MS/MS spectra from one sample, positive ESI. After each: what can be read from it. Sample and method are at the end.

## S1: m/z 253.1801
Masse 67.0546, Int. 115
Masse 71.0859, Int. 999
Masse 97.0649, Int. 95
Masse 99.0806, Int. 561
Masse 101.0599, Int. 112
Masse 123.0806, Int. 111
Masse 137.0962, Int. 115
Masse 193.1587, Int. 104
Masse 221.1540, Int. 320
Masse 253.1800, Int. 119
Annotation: Ion formula C15H25O3+; adduct and structure open. (p = 0.99). RT 7.1 min.
Annotated peaks: 253.1800 = C15H25O3+ precursor | 221.1540 = C14H21O2+ (CH4O lost) | 193.1587 = C13H21O+ (C2H4O2 lost) | 137.0962 = C9H13O+ | 123.0806 = C8H11O+ | 101.0599 = C5H9O2+ | 99.0806 = C6H11O+ | 97.0649 = C6H9O+ | 71.0859 = C5H11+ | 67.0546 = C5H7+

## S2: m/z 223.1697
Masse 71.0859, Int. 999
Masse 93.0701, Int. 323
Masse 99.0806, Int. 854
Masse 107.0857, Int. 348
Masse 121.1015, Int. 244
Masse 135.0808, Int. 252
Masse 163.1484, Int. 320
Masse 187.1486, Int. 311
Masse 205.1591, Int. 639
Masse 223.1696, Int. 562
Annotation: Ion formula C14H23O2+; adduct and structure open. (p = 0.99). RT 7.1 min.
Annotated peaks: 223.1696 = C14H23O2+ precursor | 205.1591 = C14H21O+ (H2O lost) | 187.1486 = C14H19+ (2 H2O lost) | 163.1484 = C12H19+ (C2H4O2 lost) | 135.0808 = C9H11O+ (C5H12O lost) | 107.0857 = C8H11+ | 99.0806 = C6H11O+ | 93.0701 = C7H9+ | 71.0859 = C5H11+

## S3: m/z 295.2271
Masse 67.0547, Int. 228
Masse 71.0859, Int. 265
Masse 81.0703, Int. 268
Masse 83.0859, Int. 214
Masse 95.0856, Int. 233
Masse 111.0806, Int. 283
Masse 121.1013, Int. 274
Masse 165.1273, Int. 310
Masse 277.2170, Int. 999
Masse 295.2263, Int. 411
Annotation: Ion formula C18H31O3+; adduct and structure open. (p = 1.00). RT 7.4 min.
Annotated peaks: 295.2263 = C18H31O3+ precursor | 277.2170 = C18H29O2+ (H2O lost) | 165.1273 = C11H17O+ | 111.0806 = C7H11O+ | 95.0856 = C7H11+ | 83.0859 = C6H11+ | 81.0703 = C6H9+ | 71.0859 = C5H11+ | 67.0547 = C5H7+

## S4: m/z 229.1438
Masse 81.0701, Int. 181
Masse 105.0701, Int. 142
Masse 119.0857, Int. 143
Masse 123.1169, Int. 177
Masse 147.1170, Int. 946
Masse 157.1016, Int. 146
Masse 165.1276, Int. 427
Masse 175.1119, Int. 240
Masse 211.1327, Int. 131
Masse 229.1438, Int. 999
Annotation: [M+H]+ of C12H20O4. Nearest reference: FA 12:2;O2; the fit is partial. Compound class: fatty acid. RT 7.4 min.
Annotated peaks: 229.1438 = C12H21O4+ precursor | 175.1119 = C12H15O+ (3 H2O lost) | 165.1276 = C11H17O+ (CH2O2 + H2O lost) | 157.1016 = C12H13+ (H8O4 lost) | 147.1170 = C11H15+ (CH6O4 lost) | 123.1169 = C9H15+ | 119.0857 = C9H11+ | 105.0701 = C8H9+ | 81.0701 = C6H9+

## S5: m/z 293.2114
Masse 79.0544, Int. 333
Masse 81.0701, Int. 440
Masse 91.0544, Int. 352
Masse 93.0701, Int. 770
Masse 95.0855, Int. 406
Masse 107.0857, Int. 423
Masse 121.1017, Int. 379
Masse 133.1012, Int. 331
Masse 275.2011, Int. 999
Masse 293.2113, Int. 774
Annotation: Ion formula C18H29O3+; adduct and structure open. (p = 1.00). RT 7.5 min.
Annotated peaks: 293.2113 = C18H29O3+ precursor | 275.2011 = C18H27O2+ (H2O lost) | 133.1012 = C10H13+ | 107.0857 = C8H11+ | 95.0855 = C7H11+ | 93.0701 = C7H9+ | 91.0544 = C7H7+ | 81.0701 = C6H9+ | 79.0544 = C6H7+

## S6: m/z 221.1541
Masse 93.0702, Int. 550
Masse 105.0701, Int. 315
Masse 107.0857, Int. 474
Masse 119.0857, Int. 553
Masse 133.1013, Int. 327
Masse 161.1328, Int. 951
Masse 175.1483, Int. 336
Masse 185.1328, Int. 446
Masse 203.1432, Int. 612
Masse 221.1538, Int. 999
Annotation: Ion formula C14H21O2+; adduct and structure open. (p = 1.00). RT 7.6 min.
Annotated peaks: 221.1538 = C14H21O2+ precursor | 203.1432 = C14H19O+ (H2O lost) | 185.1328 = C14H17+ (2 H2O lost) | 175.1483 = C13H19+ (CH2O2 lost) | 161.1328 = C12H17+ (C2H4O2 lost) | 133.1013 = C10H13+ (C4H8O2 lost) | 119.0857 = C9H11+ | 107.0857 = C8H11+ | 105.0701 = C8H9+ | 93.0702 = C7H9+

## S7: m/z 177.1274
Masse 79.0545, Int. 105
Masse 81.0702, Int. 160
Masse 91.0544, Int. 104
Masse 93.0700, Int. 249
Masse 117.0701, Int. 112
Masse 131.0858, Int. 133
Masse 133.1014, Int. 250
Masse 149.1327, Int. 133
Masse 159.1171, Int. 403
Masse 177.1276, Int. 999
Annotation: Ion formula C12H17O+; adduct and structure open. (p = 1.00). RT 7.7 min.
Annotated peaks: 177.1276 = C12H17O+ precursor | 159.1171 = C12H15+ (H2O lost) | 149.1327 = C11H17+ (CO lost) | 133.1014 = C10H13+ (C2H4O lost) | 131.0858 = C10H11+ (C2H6O lost) | 117.0701 = C9H9+ (C3H8O lost) | 93.0700 = C7H9+ (C5H8O lost) | 91.0544 = C7H7+ (C5H10O lost) | 81.0702 = C6H9+ (C6H8O lost) | 79.0545 = C6H7+ (C6H10O lost)

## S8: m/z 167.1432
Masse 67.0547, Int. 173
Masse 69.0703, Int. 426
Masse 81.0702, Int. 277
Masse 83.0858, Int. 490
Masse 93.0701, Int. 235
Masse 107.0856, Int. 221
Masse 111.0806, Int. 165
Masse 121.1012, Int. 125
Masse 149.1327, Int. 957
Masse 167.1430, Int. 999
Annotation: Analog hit: 12-Hydroxy lauric acid | O=C(O)CCCCCCCCCCCO | [M+H-2H2O]+ | delta -14.0157 | -CH2. (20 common, 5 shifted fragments) Ion formula C11H19O+. RT 7.7 min.
Annotated peaks: 167.1430 = C11H19O+ precursor | 149.1327 = C11H17+ (H2O lost) | 111.0806 = C7H11O+ (C4H8 lost) | 107.0856 = C8H11+ (C3H8O lost) | 93.0701 = C7H9+ (C4H10O lost) | 83.0858 = C6H11+ (C5H8O lost) | 81.0702 = C6H9+ (C5H10O lost) | 69.0703 = C5H9+ (C6H10O lost) | 67.0547 = C5H7+

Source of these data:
MS platform: Q Exactive
Material: Lettuce
Extract: methanol-water 1:1
Method: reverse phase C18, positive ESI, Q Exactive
Project: Burger ingredients common human diet
Tags: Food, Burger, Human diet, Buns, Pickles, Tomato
